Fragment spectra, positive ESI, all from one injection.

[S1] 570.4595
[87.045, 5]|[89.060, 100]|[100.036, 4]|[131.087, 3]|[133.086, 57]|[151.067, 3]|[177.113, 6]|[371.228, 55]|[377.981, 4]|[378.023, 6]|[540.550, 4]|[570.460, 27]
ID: Ion C29H64NO9+, likely [M+NH4]+ of C29H60O9; structure open. Class: Organooxygen compounds. Estimated probability 0.94. Retention time: 7.2 min.
Peaks: 87.045 C4H7O2+; 89.060 C4H9O2+; 133.086 C6H13O3+; 177.113 C8H17O4+; 371.228 C16H35O9+; 570.460 precursor
Candidates for C29H60O9 [M+NH4]+, with the chance of each: CCCCCCCCCCCC(C)OCCOCCOCCOCCOCCOCCOCCOCCO (0.26); CCCCCCCCCCCCCOCCOCCOCCOCCOCCOCCOCCOCCO (0.14); CCCCCCCCCCC(CC)OCCOCCOCCOCCOCCOCCOCCOCCO (in silico) (0.04); CCCCCCC(CCCCCC)OCCOCCOCCOCCOCCOCCOCCOCCO (in silico) (0.03); other (0.53)

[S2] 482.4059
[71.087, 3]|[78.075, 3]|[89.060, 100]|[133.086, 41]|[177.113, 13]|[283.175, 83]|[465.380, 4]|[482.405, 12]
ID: Ion C25H56NO7+, likely [M+NH4]+ of C25H52O7; structure open. Class: Organooxygen compounds. Estimated probability 0.93. Retention time: 7.2 min.
Peaks: 283.175 C12H27O7+; 465.380 C25H53O7+; 482.405 precursor
Candidates for C25H52O7 [M+NH4]+, with the chance of each: CCCCCCCCCCCCCOCCOCCOCCOCCOCCOCCO (0.28); CCCCCCCCCCCC(C)OCCOCCOCCOCCOCCOCCO (in silico) (0.06); other (0.66)

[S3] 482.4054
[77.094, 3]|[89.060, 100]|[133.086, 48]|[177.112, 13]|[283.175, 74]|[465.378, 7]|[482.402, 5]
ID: Ion C25H56NO7+, likely [M+NH4]+ of C25H52O7; structure open. Class: Organooxygen compounds. Estimated probability 0.93. Retention time: 7.2 min.
Candidates for C25H52O7 [M+NH4]+, with the chance of each: CCCCCCCCCCCCCOCCOCCOCCOCCOCCOCCO (0.28); CCCCCCCCCCCC(C)OCCOCCOCCOCCOCCOCCO (in silico) (0.06); other (0.66)

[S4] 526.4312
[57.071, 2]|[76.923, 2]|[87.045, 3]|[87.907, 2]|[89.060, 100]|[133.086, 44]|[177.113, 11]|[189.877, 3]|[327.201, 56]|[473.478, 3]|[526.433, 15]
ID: Ion C27H60NO8+, likely [M+NH4]+ of C27H56O8; structure open. Class: Organooxygen compounds. Estimated probability 0.98. Retention time: 7.2 min.
Candidates for C27H56O8 [M+NH4]+, with the chance of each: CCCCCCCCCCCCCOCCOCCOCCOCCOCCOCCOCCO (0.19); CCCCCCCCCCCC(C)OCCOCCOCCOCCOCCOCCOCCO (in silico) (0.10); other (0.71)

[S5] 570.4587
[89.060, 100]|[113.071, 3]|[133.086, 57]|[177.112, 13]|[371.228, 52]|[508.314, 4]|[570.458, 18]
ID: Ion C29H64NO9+, likely [M+NH4]+ of C29H60O9; structure open. Class: Organooxygen compounds. Estimated probability 0.95. Retention time: 7.2 min.
Peaks: 89.060 C4H9O2+; 133.086 C6H13O3+; 177.112 C8H17O4+; 371.228 C16H35O9+; 570.458 precursor
Candidates for C29H60O9 [M+NH4]+, with the chance of each: CCCCCCCCCCCC(C)OCCOCCOCCOCCOCCOCCOCCOCCO (0.26); CCCCCCCCCCCCCOCCOCCOCCOCCOCCOCCOCCOCCO (0.14); CCCCCCCCCCC(CC)OCCOCCOCCOCCOCCOCCOCCOCCO (in silico) (0.04); CCCCCCC(CCCCCC)OCCOCCOCCOCCOCCOCCOCCOCCO (in silico) (0.03); other (0.53)

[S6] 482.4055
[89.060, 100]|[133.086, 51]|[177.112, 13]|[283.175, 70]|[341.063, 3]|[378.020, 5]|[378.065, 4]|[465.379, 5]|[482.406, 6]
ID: Ion C25H56NO7+, likely [M+NH4]+ of C25H52O7; structure open. Class: Organooxygen compounds. Estimated probability 0.93. Retention time: 7.2 min.
Peaks: 465.379 C25H53O7+; 482.406 precursor
Candidates for C25H52O7 [M+NH4]+, with the chance of each: CCCCCCCCCCCCCOCCOCCOCCOCCOCCOCCO (0.28); CCCCCCCCCCCC(C)OCCOCCOCCOCCOCCOCCO (in silico) (0.06); other (0.66)

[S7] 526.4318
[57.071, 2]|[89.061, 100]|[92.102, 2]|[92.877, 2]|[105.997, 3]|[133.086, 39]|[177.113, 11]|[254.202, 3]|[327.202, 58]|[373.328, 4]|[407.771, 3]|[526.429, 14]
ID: Ion C27H60NO8+, likely [M+NH4]+ of C27H56O8; structure open. Class: Organooxygen compounds. Estimated probability 0.97. Retention time: 7.2 min.
Peaks: 327.202 C14H31O8+; 526.429 precursor
Candidates for C27H56O8 [M+NH4]+, with the chance of each: CCCCCCCCCCCCCOCCOCCOCCOCCOCCOCCOCCO (0.19); CCCCCCCCCCCC(C)OCCOCCOCCOCCOCCOCCOCCO (in silico) (0.10); other (0.71)

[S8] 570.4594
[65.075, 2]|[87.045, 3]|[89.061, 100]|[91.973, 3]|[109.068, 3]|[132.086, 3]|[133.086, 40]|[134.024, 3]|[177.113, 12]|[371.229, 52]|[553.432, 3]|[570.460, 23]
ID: Ion C29H64NO9+, likely [M+NH4]+ of C29H60O9; structure open. Class: Organooxygen compounds. Estimated probability 0.94. Retention time: 7.3 min.
Peaks: 89.061 C4H9O2+; 133.086 C6H13O3+; 177.113 C8H17O4+; 371.229 C16H35O9+; 570.460 precursor
Candidates for C29H60O9 [M+NH4]+, with the chance of each: CCCCCCCCCCCC(C)OCCOCCOCCOCCOCCOCCOCCOCCO (0.26); CCCCCCCCCCCCCOCCOCCOCCOCCOCCOCCOCCOCCO (0.14); CCCCCCCCCCC(CC)OCCOCCOCCOCCOCCOCCOCCOCCO (in silico) (0.04); CCCCCCC(CCCCCC)OCCOCCOCCOCCOCCOCCOCCOCCO (in silico) (0.03); other (0.53)

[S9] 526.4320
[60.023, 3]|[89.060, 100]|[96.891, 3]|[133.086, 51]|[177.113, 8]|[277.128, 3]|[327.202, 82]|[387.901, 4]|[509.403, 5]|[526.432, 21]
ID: Ion C27H60NO8+, likely [M+NH4]+ of C27H56O8; structure open. Class: Organooxygen compounds. Estimated probability 0.97. Retention time: 7.3 min.
Peaks: 327.202 C14H31O8+; 526.432 precursor
Candidates for C27H56O8 [M+NH4]+, with the chance of each: CCCCCCCCCCCCCOCCOCCOCCOCCOCCOCCOCCO (0.19); CCCCCCCCCCCC(C)OCCOCCOCCOCCOCCOCCOCCO (in silico) (0.10); other (0.71)

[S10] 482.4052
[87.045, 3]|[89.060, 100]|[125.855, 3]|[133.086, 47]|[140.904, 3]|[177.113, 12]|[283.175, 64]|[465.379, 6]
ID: Ion C25H56NO7+, likely [M+NH4]+ of C25H52O7; structure open. Class: Organooxygen compounds. Estimated probability 0.93. Retention time: 7.3 min.
Peaks: 283.175 C12H27O7+; 465.379 C25H53O7+
Candidates for C25H52O7 [M+NH4]+, with the chance of each: CCCCCCCCCCCCCOCCOCCOCCOCCOCCOCCO (0.28); CCCCCCCCCCCC(C)OCCOCCOCCOCCOCCOCCO (in silico) (0.06); other (0.66)

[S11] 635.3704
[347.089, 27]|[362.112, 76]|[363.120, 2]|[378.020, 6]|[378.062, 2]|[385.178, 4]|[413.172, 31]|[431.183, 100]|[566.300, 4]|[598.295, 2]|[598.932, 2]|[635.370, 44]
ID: No confident match or formula. Retention time: 7.3 min.

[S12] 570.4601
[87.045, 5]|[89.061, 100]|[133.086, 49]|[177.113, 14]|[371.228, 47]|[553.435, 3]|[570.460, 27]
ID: Ion C29H64NO9+, likely [M+NH4]+ of C29H60O9; structure open. Class: Organooxygen compounds. Estimated probability 0.96. Retention time: 7.3 min.
Peaks: 87.045 C4H7O2+; 89.061 C4H9O2+; 133.086 C6H13O3+; 177.113 C8H17O4+; 371.228 C16H35O9+; 570.460 precursor
Candidates for C29H60O9 [M+NH4]+, with the chance of each: CCCCCCCCCCCC(C)OCCOCCOCCOCCOCCOCCOCCOCCO (0.26); CCCCCCCCCCCCCOCCOCCOCCOCCOCCOCCOCCOCCO (0.14); CCCCCCCCCCC(CC)OCCOCCOCCOCCOCCOCCOCCOCCO (in silico) (0.04); CCCCCCC(CCCCCC)OCCOCCOCCOCCOCCOCCOCCOCCO (in silico) (0.03); other (0.53)

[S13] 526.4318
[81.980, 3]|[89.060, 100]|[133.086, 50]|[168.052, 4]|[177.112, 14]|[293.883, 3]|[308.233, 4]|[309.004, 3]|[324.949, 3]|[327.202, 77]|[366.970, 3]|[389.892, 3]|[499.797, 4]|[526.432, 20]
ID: Ion C27H60NO8+, likely [M+NH4]+ of C27H56O8; structure open. Class: Organooxygen compounds. Estimated probability 0.97. Retention time: 7.3 min.
Peaks: 327.202 C14H31O8+; 526.432 precursor
Candidates for C27H56O8 [M+NH4]+, with the chance of each: CCCCCCCCCCCCCOCCOCCOCCOCCOCCOCCOCCO (0.19); CCCCCCCCCCCC(C)OCCOCCOCCOCCOCCOCCOCCO (in silico) (0.10); other (0.71)

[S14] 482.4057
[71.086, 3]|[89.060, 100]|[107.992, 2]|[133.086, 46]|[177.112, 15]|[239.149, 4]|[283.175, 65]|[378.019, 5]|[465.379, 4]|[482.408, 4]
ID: Ion C25H56NO7+, likely [M+NH4]+ of C25H52O7; structure open. Class: Organooxygen compounds. Estimated probability 0.93. Retention time: 7.4 min.
Peaks: 239.149 C10H23O6+; 283.175 C12H27O7+; 482.408 precursor
Candidates for C25H52O7 [M+NH4]+, with the chance of each: CCCCCCCCCCCCCOCCOCCOCCOCCOCCOCCO (0.28); CCCCCCCCCCCC(C)OCCOCCOCCOCCOCCOCCO (in silico) (0.06); other (0.66)

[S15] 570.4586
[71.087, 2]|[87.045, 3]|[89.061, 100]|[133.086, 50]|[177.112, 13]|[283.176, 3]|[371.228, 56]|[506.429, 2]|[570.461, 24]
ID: Ion C29H64NO9+, likely [M+NH4]+ of C29H60O9; structure open. Class: Organooxygen compounds. Estimated probability 0.95. Retention time: 7.4 min.
Peaks: 89.061 C4H9O2+; 133.086 C6H13O3+; 177.112 C8H17O4+; 371.228 C16H35O9+; 570.461 precursor
Candidates for C29H60O9 [M+NH4]+, with the chance of each: CCCCCCCCCCCC(C)OCCOCCOCCOCCOCCOCCOCCOCCO (0.26); CCCCCCCCCCCCCOCCOCCOCCOCCOCCOCCOCCOCCO (0.14); CCCCCCCCCCC(CC)OCCOCCOCCOCCOCCOCCOCCOCCO (in silico) (0.04); CCCCCCC(CCCCCC)OCCOCCOCCOCCOCCOCCOCCOCCO (in silico) (0.03); other (0.53)

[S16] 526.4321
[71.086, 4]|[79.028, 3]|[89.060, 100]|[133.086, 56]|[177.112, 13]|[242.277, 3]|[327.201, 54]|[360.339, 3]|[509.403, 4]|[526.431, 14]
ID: Ion C27H60NO8+, likely [M+NH4]+ of C27H56O8; structure open. Class: Organooxygen compounds. Estimated probability 0.98. Retention time: 7.4 min.
Peaks: 327.201 C14H31O8+; 526.431 precursor
Candidates for C27H56O8 [M+NH4]+, with the chance of each: CCCCCCCCCCCCCOCCOCCOCCOCCOCCOCCOCCO (0.19); CCCCCCCCCCCC(C)OCCOCCOCCOCCOCCOCCOCCO (in silico) (0.10); other (0.71)

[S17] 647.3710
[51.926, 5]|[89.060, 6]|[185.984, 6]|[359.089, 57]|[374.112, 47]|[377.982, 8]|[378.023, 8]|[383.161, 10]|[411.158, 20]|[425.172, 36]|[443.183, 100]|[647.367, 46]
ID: Unassigned. Retention time: 7.4 min.

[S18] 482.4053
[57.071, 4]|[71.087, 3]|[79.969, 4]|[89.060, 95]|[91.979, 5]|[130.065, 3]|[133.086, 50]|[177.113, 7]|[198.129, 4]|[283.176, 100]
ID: Ion C25H56NO7+, likely [M+NH4]+ of C25H52O7; structure open. Estimated probability 0.92. Retention time: 7.4 min.
Peaks: 283.176 C12H27O7+
Candidates for C25H52O7 [M+NH4]+, with the chance of each: CCCCCCCCCCCCCOCCOCCOCCOCCOCCOCCO (0.28); CCCCCCCCCCCC(C)OCCOCCOCCOCCOCCOCCO (in silico) (0.06); other (0.66)

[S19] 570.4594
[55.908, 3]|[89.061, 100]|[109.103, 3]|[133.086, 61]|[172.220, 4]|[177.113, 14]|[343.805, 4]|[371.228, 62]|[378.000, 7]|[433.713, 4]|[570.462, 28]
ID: Ion C29H64NO9+, likely [M+NH4]+ of C29H60O9; structure open. Class: Organooxygen compounds. Estimated probability 0.94. Retention time: 7.4 min.
Peaks: 89.061 C4H9O2+; 133.086 C6H13O3+; 177.113 C8H17O4+; 371.228 C16H35O9+; 570.462 precursor
Candidates for C29H60O9 [M+NH4]+, with the chance of each: CCCCCCCCCCCC(C)OCCOCCOCCOCCOCCOCCOCCOCCO (0.26); CCCCCCCCCCCCCOCCOCCOCCOCCOCCOCCOCCOCCO (0.14); CCCCCCCCCCC(CC)OCCOCCOCCOCCOCCOCCOCCOCCO (in silico) (0.04); CCCCCCC(CCCCCC)OCCOCCOCCOCCOCCOCCOCCOCCO (in silico) (0.03); other (0.53)

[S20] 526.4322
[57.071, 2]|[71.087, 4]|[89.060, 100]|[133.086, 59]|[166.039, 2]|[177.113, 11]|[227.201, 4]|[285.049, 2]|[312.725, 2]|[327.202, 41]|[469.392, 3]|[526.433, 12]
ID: Ion C27H60NO8+, likely [M+NH4]+ of C27H56O8; structure open. Class: Organooxygen compounds. Estimated probability 0.97. Retention time: 7.4 min.
Peaks: 327.202 C14H31O8+; 526.433 precursor
Candidates for C27H56O8 [M+NH4]+, with the chance of each: CCCCCCCCCCCCCOCCOCCOCCOCCOCCOCCOCCO (0.19); CCCCCCCCCCCC(C)OCCOCCOCCOCCOCCOCCOCCO (in silico) (0.10); other (0.71)

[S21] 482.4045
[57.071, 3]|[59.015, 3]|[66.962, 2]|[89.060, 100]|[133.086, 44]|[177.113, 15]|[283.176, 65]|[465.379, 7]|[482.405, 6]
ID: Ion C25H56NO7+, likely [M+NH4]+ of C25H52O7; structure open. Class: Organooxygen compounds. Estimated probability 0.93. Retention time: 7.4 min.
Peaks: 283.176 C12H27O7+; 465.379 C25H53O7+; 482.405 precursor
Candidates for C25H52O7 [M+NH4]+, with the chance of each: CCCCCCCCCCCCCOCCOCCOCCOCCOCCOCCO (0.28); CCCCCCCCCCCC(C)OCCOCCOCCOCCOCCOCCO (in silico) (0.06); other (0.66)

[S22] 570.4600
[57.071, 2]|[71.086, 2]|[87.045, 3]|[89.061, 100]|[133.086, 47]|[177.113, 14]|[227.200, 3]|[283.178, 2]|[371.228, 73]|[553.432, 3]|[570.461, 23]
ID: Ion C29H64NO9+, likely [M+NH4]+ of C29H60O9; structure open. Class: Organooxygen compounds. Estimated probability 0.94. Retention time: 7.4 min.
Peaks: 89.061 C4H9O2+; 133.086 C6H13O3+; 177.113 C8H17O4+; 371.228 C16H35O9+; 570.461 precursor
Candidates for C29H60O9 [M+NH4]+, with the chance of each: CCCCCCCCCCCC(C)OCCOCCOCCOCCOCCOCCOCCOCCO (0.26); CCCCCCCCCCCCCOCCOCCOCCOCCOCCOCCOCCOCCO (0.14); CCCCCCCCCCC(CC)OCCOCCOCCOCCOCCOCCOCCOCCO (in silico) (0.04); CCCCCCC(CCCCCC)OCCOCCOCCOCCOCCOCCOCCOCCO (in silico) (0.03); other (0.53)

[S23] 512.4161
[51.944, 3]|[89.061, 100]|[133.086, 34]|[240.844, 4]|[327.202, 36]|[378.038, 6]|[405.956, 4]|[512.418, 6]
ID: Ion C26H58NO8+, likely [M+NH4]+ of C26H54O8; structure open. Estimated probability 0.95. Retention time: 7.4 min.
Peaks: 89.061 C4H9O2+; 133.086 C6H13O3+; 327.202 C14H31O8+; 512.418 precursor
Candidates for C26H54O8 [M+NH4]+, with the chance of each: Dodecylheptaglycol, CCCCCCCCCCCCOCCOCCOCCOCCOCCOCCOCCO (0.30); CCCCCCCCCCC(C)OCCOCCOCCOCCOCCOCCOCCO (in silico) (0.05); other (0.65)

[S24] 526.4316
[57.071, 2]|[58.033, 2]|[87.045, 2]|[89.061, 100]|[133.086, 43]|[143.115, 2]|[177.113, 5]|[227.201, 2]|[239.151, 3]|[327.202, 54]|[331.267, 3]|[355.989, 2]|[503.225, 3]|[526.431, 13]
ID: Ion C27H60NO8+, likely [M+NH4]+ of C27H56O8; structure open. Class: Organooxygen compounds. Estimated probability 0.98. Retention time: 7.5 min.
Peaks: 327.202 C14H31O8+; 526.431 precursor
Candidates for C27H56O8 [M+NH4]+, with the chance of each: CCCCCCCCCCCCCOCCOCCOCCOCCOCCOCCOCCO (0.19); CCCCCCCCCCCC(C)OCCOCCOCCOCCOCCOCCOCCO (in silico) (0.10); other (0.71)

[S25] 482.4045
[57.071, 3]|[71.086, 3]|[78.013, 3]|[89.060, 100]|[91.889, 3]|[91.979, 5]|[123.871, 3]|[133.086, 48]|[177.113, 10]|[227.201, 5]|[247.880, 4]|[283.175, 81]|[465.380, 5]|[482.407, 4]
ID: Ion C25H56NO7+, likely [M+NH4]+ of C25H52O7; structure open. Class: Organooxygen compounds. Estimated probability 0.92. Retention time: 7.5 min.
Peaks: 227.201 C14H27O2+; 283.175 C12H27O7+; 465.380 C25H53O7+; 482.407 precursor
Candidates for C25H52O7 [M+NH4]+, with the chance of each: CCCCCCCCCCCCCOCCOCCOCCOCCOCCOCCO (0.28); CCCCCCCCCCCC(C)OCCOCCOCCOCCOCCOCCO (in silico) (0.06); other (0.66)

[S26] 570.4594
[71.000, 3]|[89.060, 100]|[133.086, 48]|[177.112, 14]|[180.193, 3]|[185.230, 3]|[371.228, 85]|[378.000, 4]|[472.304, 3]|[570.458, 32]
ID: Ion C29H64NO9+, likely [M+NH4]+ of C29H60O9; structure open. Class: Organooxygen compounds. Estimated probability 0.94. Retention time: 7.5 min.
Peaks: 89.060 C4H9O2+; 133.086 C6H13O3+; 177.112 C8H17O4+; 371.228 C16H35O9+; 570.458 precursor
Candidates for C29H60O9 [M+NH4]+, with the chance of each: CCCCCCCCCCCC(C)OCCOCCOCCOCCOCCOCCOCCOCCO (0.26); CCCCCCCCCCCCCOCCOCCOCCOCCOCCOCCOCCOCCO (0.14); CCCCCCCCCCC(CC)OCCOCCOCCOCCOCCOCCOCCOCCO (in silico) (0.04); CCCCCCC(CCCCCC)OCCOCCOCCOCCOCCOCCOCCOCCO (in silico) (0.03); other (0.53)

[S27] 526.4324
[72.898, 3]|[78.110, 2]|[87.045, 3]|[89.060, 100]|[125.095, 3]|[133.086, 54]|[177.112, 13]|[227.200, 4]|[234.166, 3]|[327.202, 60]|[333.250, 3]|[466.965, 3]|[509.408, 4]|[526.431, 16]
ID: Ion C27H60NO8+, likely [M+NH4]+ of C27H56O8; structure open. Class: Organooxygen compounds. Estimated probability 0.98. Retention time: 7.5 min.
Peaks: 327.202 C14H31O8+; 509.408 C27H57O8+; 526.431 precursor
Candidates for C27H56O8 [M+NH4]+, with the chance of each: CCCCCCCCCCCCCOCCOCCOCCOCCOCCOCCOCCO (0.19); CCCCCCCCCCCC(C)OCCOCCOCCOCCOCCOCCOCCO (in silico) (0.10); other (0.71)

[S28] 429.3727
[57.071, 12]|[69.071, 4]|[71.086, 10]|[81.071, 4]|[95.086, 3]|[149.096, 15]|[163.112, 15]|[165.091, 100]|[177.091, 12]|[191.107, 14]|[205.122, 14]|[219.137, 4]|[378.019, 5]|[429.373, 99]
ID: Ion formula C29H49O2+; adduct and structure open. Class: Prenol lipids. Estimated probability 0.98. Retention time: 7.5 min.
Peaks: 57.071 C4H9+; 69.071 C5H9+; 71.086 C5H11+; 81.071 C6H9+; 149.096 C10H13O+; 163.112 C11H15O+; 165.091 C10H13O2+; 177.091 C11H13O2+; 191.107 C12H15O2+; 205.122 C13H17O2+; 429.373 precursor

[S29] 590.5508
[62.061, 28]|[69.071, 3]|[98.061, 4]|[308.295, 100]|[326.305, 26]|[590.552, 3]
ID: Ion C38H72NO3+, likely [M+H]+ of C38H71NO3; structure open. Estimated probability 0.93. Retention time: 7.5 min.
Peaks: 62.061 C2H8NO+; 308.295 C20H38NO+; 590.552 precursor
Candidates for C38H71NO3 [M+H]+, with the chance of each: 2-[(9Z)-octadecenoylamino]ethyl (9Z)-octadecenoate, CCCCCCCCC=CCCCCCCCC(=O)NCCOC(=O)CCCCCCCC=CCCCCCCCC (0.48); N-(2-hydroxyethyl)-N-[(Z)-octadec-9-enoyl]octadec-9-enamide, CCCCCCCCC=CCCCCCCCC(=O)N(CCO)C(=O)CCCCCCCC=CCCCCCCCC (0.17); other (0.35)

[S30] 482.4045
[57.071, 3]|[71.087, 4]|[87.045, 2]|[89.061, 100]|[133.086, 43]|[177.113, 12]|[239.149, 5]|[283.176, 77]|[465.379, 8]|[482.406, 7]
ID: Ion C25H56NO7+, likely [M+NH4]+ of C25H52O7; structure open. Class: Organooxygen compounds. Estimated probability 0.92. Retention time: 7.5 min.
Peaks: 71.087 C5H11+; 239.149 C10H23O6+; 283.176 C12H27O7+; 465.379 C25H53O7+; 482.406 precursor
Candidates for C25H52O7 [M+NH4]+, with the chance of each: CCCCCCCCCCCCCOCCOCCOCCOCCOCCOCCO (0.28); CCCCCCCCCCCC(C)OCCOCCOCCOCCOCCOCCO (in silico) (0.06); other (0.66)

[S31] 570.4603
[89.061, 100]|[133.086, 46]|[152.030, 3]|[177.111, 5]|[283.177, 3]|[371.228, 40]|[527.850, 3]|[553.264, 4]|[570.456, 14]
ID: Ion C29H64NO9+, likely [M+NH4]+ of C29H60O9; structure open. Class: Organooxygen compounds. Estimated probability 0.95. Retention time: 7.5 min.
Peaks: 89.061 C4H9O2+; 133.086 C6H13O3+; 371.228 C16H35O9+; 570.456 precursor
Candidates for C29H60O9 [M+NH4]+, with the chance of each: CCCCCCCCCCCC(C)OCCOCCOCCOCCOCCOCCOCCOCCO (0.26); CCCCCCCCCCCCCOCCOCCOCCOCCOCCOCCOCCOCCO (0.14); CCCCCCCCCCC(CC)OCCOCCOCCOCCOCCOCCOCCOCCO (in silico) (0.04); CCCCCCC(CCCCCC)OCCOCCOCCOCCOCCOCCOCCOCCO (in silico) (0.03); other (0.53)

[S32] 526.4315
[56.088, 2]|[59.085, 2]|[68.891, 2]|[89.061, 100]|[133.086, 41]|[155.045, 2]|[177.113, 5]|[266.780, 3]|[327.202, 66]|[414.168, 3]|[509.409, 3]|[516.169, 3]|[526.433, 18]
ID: Ion C27H60NO8+, likely [M+NH4]+ of C27H56O8; structure open. Class: Organooxygen compounds. Estimated probability 0.97. Retention time: 7.5 min.
Peaks: 327.202 C14H31O8+; 526.433 precursor
Candidates for C27H56O8 [M+NH4]+, with the chance of each: CCCCCCCCCCCCCOCCOCCOCCOCCOCCOCCOCCO (0.19); CCCCCCCCCCCC(C)OCCOCCOCCOCCOCCOCCOCCO (in silico) (0.10); other (0.71)

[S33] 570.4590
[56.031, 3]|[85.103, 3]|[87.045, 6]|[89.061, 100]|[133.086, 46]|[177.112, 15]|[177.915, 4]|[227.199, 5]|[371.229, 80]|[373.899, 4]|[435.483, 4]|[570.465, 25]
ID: Ion C29H64NO9+, likely [M+NH4]+ of C29H60O9; structure open. Estimated probability 0.94. Retention time: 7.6 min.
Peaks: 87.045 C4H7O2+; 89.061 C4H9O2+; 133.086 C6H13O3+; 177.112 C8H17O4+; 371.229 C16H35O9+; 570.465 precursor
Candidates for C29H60O9 [M+NH4]+, with the chance of each: CCCCCCCCCCCC(C)OCCOCCOCCOCCOCCOCCOCCOCCO (0.26); CCCCCCCCCCCCCOCCOCCOCCOCCOCCOCCOCCOCCO (0.14); CCCCCCCCCCC(CC)OCCOCCOCCOCCOCCOCCOCCOCCO (in silico) (0.04); CCCCCCC(CCCCCC)OCCOCCOCCOCCOCCOCCOCCOCCO (in silico) (0.03); other (0.53)

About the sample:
Organism or sample type: Secamone ligustrifolia
Acquired on: Q Exactive
Study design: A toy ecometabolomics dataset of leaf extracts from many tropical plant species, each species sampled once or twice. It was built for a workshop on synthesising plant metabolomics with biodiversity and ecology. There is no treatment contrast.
Extract: ethyl acetate (100%)
Material: leaves
Method: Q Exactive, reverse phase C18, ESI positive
Data set: sdiv ecometabolomics toydataset
